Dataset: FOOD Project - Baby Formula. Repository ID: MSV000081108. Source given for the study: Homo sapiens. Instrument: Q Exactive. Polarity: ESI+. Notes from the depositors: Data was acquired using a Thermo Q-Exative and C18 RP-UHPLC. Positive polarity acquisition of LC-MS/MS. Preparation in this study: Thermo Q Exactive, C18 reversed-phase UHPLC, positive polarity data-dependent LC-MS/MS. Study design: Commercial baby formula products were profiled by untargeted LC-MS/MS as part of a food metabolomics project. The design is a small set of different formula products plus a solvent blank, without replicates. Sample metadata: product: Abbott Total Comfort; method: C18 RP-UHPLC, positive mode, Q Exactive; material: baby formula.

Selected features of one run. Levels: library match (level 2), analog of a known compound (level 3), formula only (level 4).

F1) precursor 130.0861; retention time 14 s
84.044/259 [C4H6NO+ (C2H6O lost)]  84.081/999 [C5H10N+ (CH2O2 lost)]  85.084/29  86.096/43 [C5H12N+ (CO2 lost)]  87.004/66
113.964/26  130.086/394 [C6H12NO2+ precursor]
Result: Composition C6H12NO2+; not identified further. Likely class: Carboxylic acids and derivatives. May be an in-source fragment. Confidence 1.00.

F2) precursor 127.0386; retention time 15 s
53.039/145 [C4H5+ (C2H2O3 lost)]  55.018/101 [C3H3O+ (C3H4O2 lost)]  69.034/715 [C4H5O+ (C2H2O2 lost)]  71.049/70 [C4H7O+ (C2O2 lost)]  81.034/670 [C5H5O+ (CH2O2 lost)]
82.065/56  97.028/225 [C5H5O2+ (CH2O lost)]  99.044/153 [C5H7O2+ (CO lost)]  100.024/57  105.003/50
108.011/146  108.044/67  109.028/999 [C6H5O2+ (H2O lost)]  127.039/397 [C6H7O3+ precursor]
Result: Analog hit: Monomethyl glutaric acid | COC(=O)CCCC(=O)O | [M+H-H2O]+ | delta -2.0157 | -H2. That gives C6H7O3+. The formula is firmer than the structure.

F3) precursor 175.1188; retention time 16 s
60.056/745  70.065/999 [C4H8N+]  72.081/129 [C4H10N+]  86.097/21  112.087/89 [C5H10N3+ (CH5NO2 lost)]
115.086/23 [C5H11N2O+ (CH4N2O lost)]  116.071/701 [C5H10NO2+ (piece *CCCC(N)C(=O)O)]  130.097/260 [C5H12N3O+ (CH3NO lost)]  157.108/52 [C6H13N4O+ (H2O lost)]  158.092/237 [C6H12N3O2+ (NH3 lost)]
175.119/895 [C6H15N4O2+ precursor]
Result: [M+H]+, C6H14N4O2, N=C(N)NCCCC(N)C(=O)O, Arginine [level 2]. Class: Organic acids and derivatives / Carboxylic acids and derivatives.

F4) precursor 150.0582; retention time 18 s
56.050/895 [C3H6N+ (C2H6O2S lost)]  61.011/333 [C2H5S+ (C3H7NO2 lost)]  74.024/43 [C2H4NO2+ (C3H8S lost)]  74.060/74 [C3H8NO+ (C2H4OS lost)]  84.044/25 [C4H6NO+ (CH6OS lost)]
85.028/26 [C4H5O2+ (CH7NS lost)]  87.026/108 [C4H7S+ (CH5NO2 lost)]  102.055/270 [C4H8NO2+ (CH4S lost)]  104.053/999 [C4H10NS+ (CH2O2 lost)]  105.056/23
133.032/701 [C5H9O2S+ (NH3 lost)]  134.035/24  150.058/107 [C5H12NO2S+ precursor]
Result: Level 2: Methionine | C5H11NO2S | [M+H]+ | C(CC(N)C(=O)O)SC. Compound class: Organic acids and derivatives > Carboxylic acids and derivatives.

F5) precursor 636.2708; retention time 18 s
61.029/30  85.028/166 [C4H5O2+]  86.096/899  87.100/22  91.039/82 [C3H7O3+]
97.028/63 [C5H5O2+]  127.039/106 [C6H7O3+]  132.102/999  133.105/27  145.049/183 [C6H9O4+]
163.060/154 [C6H11O5+]  325.112/24
Result: Level 4: C24H46NO18+.

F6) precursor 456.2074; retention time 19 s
70.065/227 [C4H8N+]  85.028/142 [C4H5O2+]  86.096/315 [C5H12N+]  88.039/122 [C3H6NO2+]  97.028/111 [C5H5O2+]
132.102/268 [C6H14NO2+]  144.102/91 [C7H14NO2+]  175.119/104  210.112/203 [C11H16NO3+]  212.128/93 [C11H18NO3+]
230.139/361 [C11H20NO4+]  258.133/538 [C12H20NO5+]  276.144/999 [C12H22NO6+]  438.197/156 [C18H32NO11+ (H2O lost)]
Result: Composition C18H34NO12+; not identified further. Confidence 1.00.

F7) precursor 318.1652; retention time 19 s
70.065/62 [C4H8N+]  72.081/276 [C4H10N+]  84.081/276 [C5H10N+]  86.096/999 [C5H12N+]  129.102/405 [C6H13N2O+]
143.118/203 [C7H15N2O+]  148.060/73 [C5H10NO4+]  171.113/68 [C8H15N2O2+]  183.113/91 [C9H15N2O2+]  190.097/152 [C10H12N3O+]
201.123/128 [C9H17N2O3+]  205.082/133 [C7H13N2O5+]  229.118/167 [C10H17N2O4+ (C3H7NO2 lost)]  238.118/81 [C11H16N3O3+ (C2H8O3 lost)]
Result: Ion C13H24N3O6+, likely [M+H]+ of C13H23N3O6; structure open. Likely class: Polypeptides. Confidence 0.95.

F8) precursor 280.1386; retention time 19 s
72.081/951 [C4H10N+]  84.081/237 [C5H10N+]  86.096/183 [C5H12N+]  97.028/89 [C5H5O2+]  118.086/281 [C5H12NO2+]
120.081/124  130.086/226 [C6H12NO2+]  182.081/104  196.097/160 [C10H14NO3+ (CH8O4 lost)]  198.112/143 [C10H16NO3+ (CH6O4 lost)]
216.123/654 [C10H18NO4+ (CH2O2 + H2O lost)]  234.133/148 [C10H20NO5+ (CH2O2 lost)]  244.118/590 [C11H18NO5+ (2 H2O lost)]  262.128/999 [C11H20NO6+ (H2O lost)]
Result: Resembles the [M+H]+ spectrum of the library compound (CC(C)(C)C(N)C(=O)OCC(=O)C(O)C(O)C(O)CO, m/z 294.1547); the precursor differs by -CH2. Formula C11H21NO7, [M+H]+. Treat the relationship as a lead only.

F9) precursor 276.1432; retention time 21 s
84.044/296 [C4H6NO+]  86.096/680 [C5H12N+]  88.039/364 [C3H6NO2+]  97.028/332 [C5H5O2+]  127.039/186 [C6H7O3+]
130.050/152 [C5H8NO3+]  132.102/424 [C6H14NO2+]  143.058/149  161.068/150  210.113/204 [C11H16NO3+ (CH6O3 lost)]
212.128/320 [C11H18NO3+ (CH2O2 + H2O lost)]  230.139/999 [C11H20NO4+ (CH2O2 lost)]  258.133/901 [C12H20NO5+ (H2O lost)]  276.143/722 [C12H22NO6+ precursor]
Result: Best ion formula, uncertain: C12H22NO6+. Confidence 0.80.

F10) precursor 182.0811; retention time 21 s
72.937/27  91.054/68 [C7H7+ (C2H5NO3 lost)]  95.049/27 [C6H7O+ (C3H5NO2 lost)]  113.964/186  119.049/217 [C8H7O+ (CH5NO2 lost)]
123.044/370 [C7H7O2+ (C2H5NO lost)]  131.974/76  136.076/999 [C8H10NO+ (CH2O2 lost)]  137.079/48  141.958/39
147.044/200 [C9H7O2+ (H2O + NH3 lost)]  159.969/39  165.055/420 [C9H9O3+ (NH3 lost)]  182.081/40 [C9H12NO3+ precursor]
Result: [M+H]+ of Tyrosine (C9H11NO3); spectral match. NC(Cc1ccc(O)cc1)C(=O)O. Compound class: Organic acids and derivatives > Carboxylic acids and derivatives.

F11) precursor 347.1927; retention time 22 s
72.081/281 [C4H10N+]  74.060/105 [C3H8NO+]  84.044/140 [C4H6NO+]  101.071/127 [C4H9N2O+]  120.065/187 [C4H10NO3+]
129.102/114 [C6H13N2O+]  130.050/565 [C5H8NO3+]  136.062/266  147.076/999 [C5H11N2O3+]  173.128/442 [C8H17N2O2+]
182.129/142 [C9H16N3O+]  183.113/150 [C9H15N2O2+]  201.123/102 [C9H17N2O3+]  248.124/128 [C9H18N3O5+ (C5H9NO lost)]
Result: Ion C14H27N4O6+, likely [M+H]+ of C14H26N4O6; structure open. Likely class: Polypeptides. Confidence 1.00.
Candidates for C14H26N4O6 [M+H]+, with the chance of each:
  Val-Thr-Gln, CC(C)C(N)C(=O)NC(C(=O)NC(CCC(N)=O)C(=O)O)C(C)O 14%
  none of these 86%

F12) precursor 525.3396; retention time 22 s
70.065/506 [C4H8N+]  84.081/89 [C5H10N+]  86.096/84 [C5H12N+]  129.102/127 [C6H13N2O+]  136.076/209 [C8H10NO+]
147.113/164 [C6H15N2O2+]  157.134/133 [C8H17N2O+]  165.054/247 [C9H9O3+]  182.081/362 [C9H12NO3+]  226.155/125 [C11H20N3O2+]
244.165/477 [C11H22N3O3+]  341.218/999 [C16H29N4O4+]  342.222/86  525.340/114 [C25H45N6O6+ precursor]
Result: Ion C25H45N6O6+, likely [M+H]+ of C25H44N6O6; structure open. Likely class: Polypeptides. Confidence 0.94.
Candidates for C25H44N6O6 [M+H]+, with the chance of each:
  CCC(C)C(NC(=O)C(C)N)C(=O)N1CCCC1C(=O)N1CCCC1C(=O)NC(CCCCN)C(=O)O (in silico) 12%
  CC(C)CC(NC(=O)C(C)N)C(=O)N1CCCC1C(=O)N1CCCC1C(=O)NC(CCCCN)C(=O)O (in silico) 7%
  none of these 81%

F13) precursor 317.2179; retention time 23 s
72.081/453 [C4H10N+]  84.081/851 [C5H10N+]  86.096/819 [C5H12N+]  101.107/80 [C5H13N2+]  129.102/999 [C6H13N2O+]
143.118/417 [C7H15N2O+]  147.076/78 [C5H11N2O3+]  148.060/133 [C5H10NO4+]  157.134/121  171.113/124 [C8H15N2O2+]
183.149/89  201.124/105  229.118/124  317.218/389 [C14H29N4O4+ precursor]
Result: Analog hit: Lysyl-Isoleucine | CCC(C)C(NC(=O)C(N)CCCCN)C(=O)O | [M+H]+ | delta +57.0215 | +C2H3NO. Likely C14H28N4O4, observed as [M+H]+. The formula is firmer than the structure.

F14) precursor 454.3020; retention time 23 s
70.065/999 [C4H8N+]  84.081/79 [C5H10N+]  86.096/266 [C5H12N+]  98.060/152 [C5H8NO+]  126.055/138 [C6H8NO2+]
129.102/116 [C6H13N2O+]  147.113/123 [C6H15N2O2+]  183.149/423 [C10H19N2O+]  211.144/370 [C11H19N2O2+]  226.155/92 [C11H20N3O2+]
244.165/419 [C11H22N3O3+]  341.218/597 [C16H29N4O4+]  342.222/49  454.302/482 [C22H40N5O5+ precursor]
Result: Ion C22H40N5O5+, likely [M+H]+ of C22H39N5O5; structure open. Likely class: Polypeptides. Confidence 0.99.
Candidates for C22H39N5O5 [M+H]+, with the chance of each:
  CCC(C)C(N)C(=O)N1CCCC1C(=O)N1CCCC1C(=O)NC(CCCCN)C(=O)O (in silico) 20%
  none of these 80%

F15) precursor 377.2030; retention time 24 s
60.045/78 [C2H6NO+]  72.081/999 [C4H10N+]  84.081/78 [C5H10N+]  116.071/211 [C5H10NO2+]  118.086/164 [C5H12NO2+]
129.102/103 [C6H13N2O+]  143.081/152 [C6H11N2O2+]  161.092/172 [C6H13N2O3+]  171.076/431 [C7H11N2O3+]  189.087/177 [C7H13N2O4+]
189.123/554 [C8H17N2O3+]  201.123/79 [C9H17N2O3+]  242.113/136 [C10H16N3O4+]  270.144/158 [C12H20N3O4+]
Result: Ion C15H29N4O7+, likely [M+H]+ of C15H28N4O7; structure open. Confidence 0.93.
Candidates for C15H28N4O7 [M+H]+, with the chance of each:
  CC(NC(=O)C(NC(=O)C(N)CO)C(C)O)C(=O)NC(C(=O)O)C(C)C (in silico) 17%
  none of these 83%

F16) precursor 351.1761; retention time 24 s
72.081/320 [C4H10N+]  86.060/181 [C4H8NO+]  86.096/218 [C5H12N+]  114.091/237 [C6H12NO+]  118.086/96 [C5H12NO2+]
132.102/105 [C6H14NO2+]  150.091/234 [C9H12NO+]  168.065/97 [C8H10NO3+]  189.123/241 [C8H17N2O3+]  221.129/93 [C12H17N2O2+]
231.134/260 [C10H19N2O4+]  267.134/999 [C13H19N2O4+ (CH8O4 lost)]  297.143/139 [C14H21N2O5+ (3 H2O lost)]  315.154/305 [C14H23N2O6+ (2 H2O lost)]
Result: Ion C14H27N2O8+, likely [M+H]+ of C14H26N2O8; structure open. Confidence 0.89.

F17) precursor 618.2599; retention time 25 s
85.028/293 [C4H5O2+]  86.096/218 [C5H12N+]  88.039/93 [C3H6NO2+]  97.028/109 [C5H5O2+]  127.039/132 [C6H7O3+]
132.102/226 [C6H14NO2+]  144.102/67 [C7H14NO2+]  145.049/103 [C6H9O4+]  210.113/159 [C11H16NO3+]  230.139/290 [C11H20NO4+]
248.148/83 [C11H22NO5+]  258.133/462 [C12H20NO5+]  276.144/999 [C12H22NO6+]  438.197/98 [C18H32NO11+]
Result: Ion C24H44NO17+, likely [M+H]+ of C24H43NO17; structure open. Confidence 0.98.

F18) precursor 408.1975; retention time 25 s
72.081/631 [C4H10N+]  84.081/630 [C5H10N+]  86.096/924 [C5H12N+]  114.091/754 [C6H12NO+]  120.081/524 [C8H10N+]
128.107/681 [C7H14NO+]  129.102/777 [C6H13N2O+]  130.050/421 [C5H8NO3+]  130.086/385 [C6H12NO2+]  147.076/999 [C5H11N2O3+]
147.113/463 [C6H15N2O2+]  246.145/368 [C10H20N3O4+]  288.154/727 [C12H22N3O5+]  324.155/631 [C15H22N3O5+ (CH8O4 lost)]
Result: Ion C16H30N3O9+, likely [M+H]+ of C16H29N3O9; structure open. Likely class: Carboxylic acids and derivatives. Confidence 0.95.

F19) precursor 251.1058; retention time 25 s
56.050/134 [C3H6N+]  72.081/94 [C4H10N+]  74.060/999 [C3H8NO+]  84.044/103 [C4H6NO+]  84.081/72 [C5H10N+]
86.097/106 [C5H12N+]  104.053/159 [C4H10NS+]  129.102/59 [C6H13N2O+]  133.032/160 [C5H9O2S+ (piece *C(CCSC)C(=O)O)]  150.058/704 [C5H12NO2S+ (piece *NC(CCSC)C(=O)O)]
157.097/138 [C7H13N2O2+ (C2H6O2S lost)]  190.053/201 [C7H12NO3S+ (C2H7NO lost)]  205.101/62 [C8H17N2O2S+ (CH2O2 lost)]  251.106/189 [C9H19N2O4S+ precursor]
Result: Level 2: Thr-Met | C9H18N2O4S | [M+H]+ | CSCCC(NC(=O)C(N)C(C)O)C(=O)O. Compound class: Organic acids and derivatives / Carboxylic acids and derivatives.

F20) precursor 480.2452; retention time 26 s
84.081/454 [C5H10N+]  86.097/42 [C5H12N+]  120.081/352 [C8H10N+]  129.102/999 [C6H13N2O+]  130.106/34
147.113/31  201.123/95 [C9H17N2O3+]  209.093/55 [C10H13N2O3+]  217.098/47 [C12H13N2O2+]  218.150/254 [C9H20N3O3+]
226.119/150 [C10H16N3O3+]  244.129/73 [C10H18N3O4+]  333.176/42 [C13H25N4O6+]  480.246/146 [C22H34N5O7+ precursor]
Result: Ion C22H34N5O7+, likely [M+H]+ of C22H33N5O7; structure open. Likely class: Polypeptides. Confidence 1.00.
Candidates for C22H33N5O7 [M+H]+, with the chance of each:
  CC(NC(=O)C(CCCCN)NC(=O)C(CC(=O)O)NC(=O)C(N)Cc1ccccc1)C(=O)O (in silico) 21%
  none of these 79%

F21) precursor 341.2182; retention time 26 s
70.065/999 [C4H8N+ pyrrolinium (proline/pyrrolidine immonium)]  84.081/227 [C5H10N+]  85.028/90 [C4H5O2+]  98.060/135 [C5H8NO+ (piece *C(=O)C1CCCN1)]  101.107/72 [C5H13N2+]
126.055/182 [C6H8NO2+]  129.102/302 [C6H13N2O+]  130.086/167 [C6H12NO2+ (piece *C(CCCCN)C(=O)O)]  147.113/389 [C6H15N2O2+ (piece *NC(CCCCN)C(=O)O)]  195.113/77 [C10H15N2O2+ (piece *C(=O)C1CCCN1C(=O)C1CCCN1)]
213.123/65 [C10H17N2O3+]  226.155/234 [C11H20N3O2+]  244.165/880 [C11H22N3O3+ (piece *N1CCCC1C(=O)NC(CCCCN)C(=O)O)]  341.218/983 [C16H29N4O4+ precursor]
Result: C16H28N4O4, seen as [M+H]+. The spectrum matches prolylprolyllysine, NCCCCC(NC(=O)C1CCCN1C(=O)C1CCCN1)C(=O)O (MSI level 2). Belongs to Organic Polymers > Polypeptides.

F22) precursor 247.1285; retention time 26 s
69.070/21 [C5H9+]  70.065/336 [C4H8N+]  72.081/168 [C4H10N+]  84.044/40 [C4H6NO+]  86.096/999 [C5H12N+]
87.100/44  118.086/36 [C5H12NO2+]  129.102/31 [C6H13N2O+]  130.050/100 [C5H8NO3+]  133.061/43 [C4H9N2O3+]
147.076/161 [C5H11N2O3+]  183.113/40  229.118/30 [C10H17N2O4+ (H2O lost)]  247.130/23 [C10H19N2O5+ precursor]
Result: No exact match. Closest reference: Leu-Glu, CC(C)CC(N)C(=O)NC(CCC(=O)O)C(=O)O ([M+H]+ 261.1445), shifted by -14.0157 (-CH2). That gives C10H18N2O5 ([M+H]+). The scaffold is a hypothesis.

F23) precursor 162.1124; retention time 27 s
60.081/177 [C3H10N+]  61.029/35 [C2H5O2+]  69.034/84 [C4H5O+ (C3H11NO2 lost)]  84.960/141  85.028/188 [C4H5O2+ (C3H11NO lost)]
97.008/57  97.028/33  102.091/63 [C5H12NO+ (C2H4O2 lost)]  102.970/28  103.039/249 [C4H7O3+ (C3H9N lost)]
117.055/43 [C5H9O3+ (C2H7N lost)]  125.003/42  127.039/30  162.113/999 [C7H16NO3+ precursor]
Result: Composition C7H16NO3+; not identified further. Confidence 1.00.

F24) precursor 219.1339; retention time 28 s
60.045/751 [C2H6NO+]  70.065/124 [C4H8N+]  72.081/862 [C4H10N+]  74.060/118 [C3H8NO+]  84.081/73 [C5H10N+]
86.096/999 [C5H12N+]  90.055/424 [C3H8NO2+]  120.065/84 [C4H10NO3+ (C5H9NO lost)]  132.102/631 [C6H14NO2+ (C3H5NO2 lost)]  173.128/381 [C8H17N2O2+ (CH2O2 lost)]
184.097/83 [C9H14NO3+ (H2O + NH3 lost)]  201.123/89 [C9H17N2O3+ (H2O lost)]  202.107/138 [C9H16NO4+ (NH3 lost)]  219.134/165 [C9H19N2O4+ precursor]
Result: Composition C9H19N2O4+; not identified further. Likely class: Carboxylic acids and derivatives. Confidence 1.00.

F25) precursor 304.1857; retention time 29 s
70.065/34  74.060/105 [C3H8NO+]  84.044/32  84.081/35  86.096/286 [C5H12N+]
101.071/169 [C4H9N2O+]  110.071/41 [C5H8N3+]  142.123/58 [C8H16NO+]  143.118/81 [C7H15N2O+]  145.097/35
173.092/33  187.144/999 [C9H19N2O2+]  188.147/46  215.139/165 [C10H19N2O3+ (C3H7NO2 lost)]
Result: Ion C13H26N3O5+, likely [M+H]+ of C13H25N3O5; structure open. Likely class: Polypeptides. Confidence 0.99.
Candidates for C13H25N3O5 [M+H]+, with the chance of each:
  Thr-Leu-Ala, CC(C)CC(NC(=O)C(N)C(C)O)C(=O)NC(C)C(=O)O 29%
  Thr-Ile-Ala, CCC(C)C(NC(=O)C(N)C(C)O)C(=O)NC(C)C(=O)O 12%
  none of these 59%

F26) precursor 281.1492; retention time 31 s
55.055/63 [C4H7+]  72.081/999 [C4H10N+ valine immonium]  84.081/30  86.096/39  120.081/199
129.102/31  136.076/112 [C8H10NO+ tyrosine immonium]  165.055/70 [C9H9O3+ (piece *C(Cc1ccc(O)cc1)C(=O)O)]  182.081/163 [C9H12NO3+ (piece *NC(Cc1ccc(O)cc1)C(=O)O)]  281.149/27 [C14H21N2O4+ precursor]
Result: [M+H]+ of Val-Tyr (C14H20N2O4); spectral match. CC(C)C(N)C(=O)NC(Cc1ccc(O)cc1)C(=O)O. Compound class: Carboxylic acids and derivatives.

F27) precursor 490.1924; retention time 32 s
84.081/153 [C5H10N+]  85.028/173 [C4H5O2+]  97.028/129 [C5H5O2+]  104.053/146  120.081/272 [C8H10N+]
129.102/188  132.081/177 [C9H10N+]  166.086/332 [C9H12NO2+]  178.086/124 [C10H12NO2+]  244.097/211 [C14H14NO3+]
264.122/245 [C14H18NO4+]  292.117/493 [C15H18NO5+]  310.128/999 [C15H20NO6+]  472.180/140 [C21H30NO11+ (H2O lost)]
Result: Composition C21H32NO12+; not identified further. Confidence 1.00.

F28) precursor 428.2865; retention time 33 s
70.065/456 [C4H8N+]  72.081/81 [C4H10N+]  84.081/197 [C5H10N+]  86.096/77 [C5H12N+]  129.102/723 [C6H13N2O+]
187.108/999 [C8H15N2O3+]  188.111/34  197.165/35  240.135/71 [C11H18N3O3+]  242.186/46 [C12H24N3O2+]
244.165/82 [C11H22N3O3+]  261.028/35  300.191/37  339.202/54 [C16H27N4O4+ (C4H11NO lost)]
Result: Ion C20H38N5O5+, likely [M+H]+ of C20H37N5O5; structure open. Likely class: Polypeptides. Confidence 0.94.

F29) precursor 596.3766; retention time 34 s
70.065/414 [C4H8N+]  84.081/101 [C5H10N+]  86.096/640 [C5H12N+]  126.055/81 [C6H8NO2+]  129.102/206 [C6H13N2O+]
136.075/100 [C8H10NO+]  147.113/139 [C6H15N2O2+]  226.155/177 [C11H20N3O2+]  244.165/565 [C11H22N3O3+]  323.207/94
341.218/999 [C16H29N4O4+]  342.221/72  365.106/81  596.377/206 [C28H50N7O7+ precursor]
Result: Ion C28H50N7O7+, likely [M+H]+ of C28H49N7O7; structure open. Likely class: Polypeptides. Confidence 0.98.

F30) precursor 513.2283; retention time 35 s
70.065/117 [C4H8N+]  72.081/535 [C4H10N+]  85.028/208 [C4H5O2+]  86.060/391 [C4H8NO+]  86.097/159 [C5H12N+]
97.028/105 [C5H5O2+]  114.091/718 [C6H12NO+]  118.086/191 [C5H12NO2+]  150.091/128 [C9H12NO+]  185.128/142 [C9H17N2O2+]
189.123/488 [C8H17N2O3+]  231.134/999 [C10H19N2O4+]  267.133/640 [C13H19N2O4+]  315.155/151 [C14H23N2O6+]
Result: Ion C20H37N2O13+, likely [M+H]+ of C20H36N2O13; structure open. Confidence 0.93.

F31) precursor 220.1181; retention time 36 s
60.045/349  72.045/74 [C3H6NO+]  72.081/80  86.096/265 [C5H12N+]  90.055/999 [C3H8NO2+]
103.075/82 [C5H11O2+]  116.034/152 [C4H6NO3+]  124.076/119 [C7H10NO+ (C2H8O4 lost)]  132.102/305  142.086/73 [C7H12NO2+ (C2H6O3 lost)]
173.128/163  184.097/232 [C9H14NO3+ (2 H2O lost)]  202.107/338 [C9H16NO4+ (H2O lost)]  220.118/353 [C9H18NO5+ precursor]
Result: Formula C9H17NO5, ion [M+H]+. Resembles pantothenic acid (CC(C)(CO)C(O)C(=O)NCCC(=O)O) but not peak for peak; possibly an isomer. Belongs to Organic oxygen compounds > Organooxygen compounds.

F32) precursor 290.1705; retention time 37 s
60.045/68 [C2H6NO+]  72.081/48 [C4H10N+]  74.060/68 [C3H8NO+]  86.096/323 [C5H12N+]  87.055/93 [C3H7N2O+]
101.071/45 [C4H9N2O+]  118.086/35  128.107/43 [C7H14NO+]  145.097/239 [C6H13N2O2+]  173.093/133 [C7H13N2O3+]
173.128/999 [C8H17N2O2+]  174.132/46  201.123/190 [C9H17N2O3+ (C3H7NO2 lost)]  243.048/35
Result: Composition C12H24N3O5+; not identified further. Confidence 1.00.

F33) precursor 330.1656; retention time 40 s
56.050/51 [C3H6N+]  70.065/69 [C4H8N+]  72.081/285 [C4H10N+]  74.060/367 [C3H8NO+]  84.045/135 [C4H6NO+]
84.081/35  86.097/111 [C5H12N+]  102.055/248 [C4H8NO2+]  120.066/999 [C4H10NO3+]  138.091/39
155.118/38  183.113/532 [C9H15N2O2+]  211.108/47 [C10H15N2O3+]  312.156/104 [C14H22N3O5+ (H2O lost)]
Result: Composition C14H24N3O6+; not identified further. Confidence 1.00.
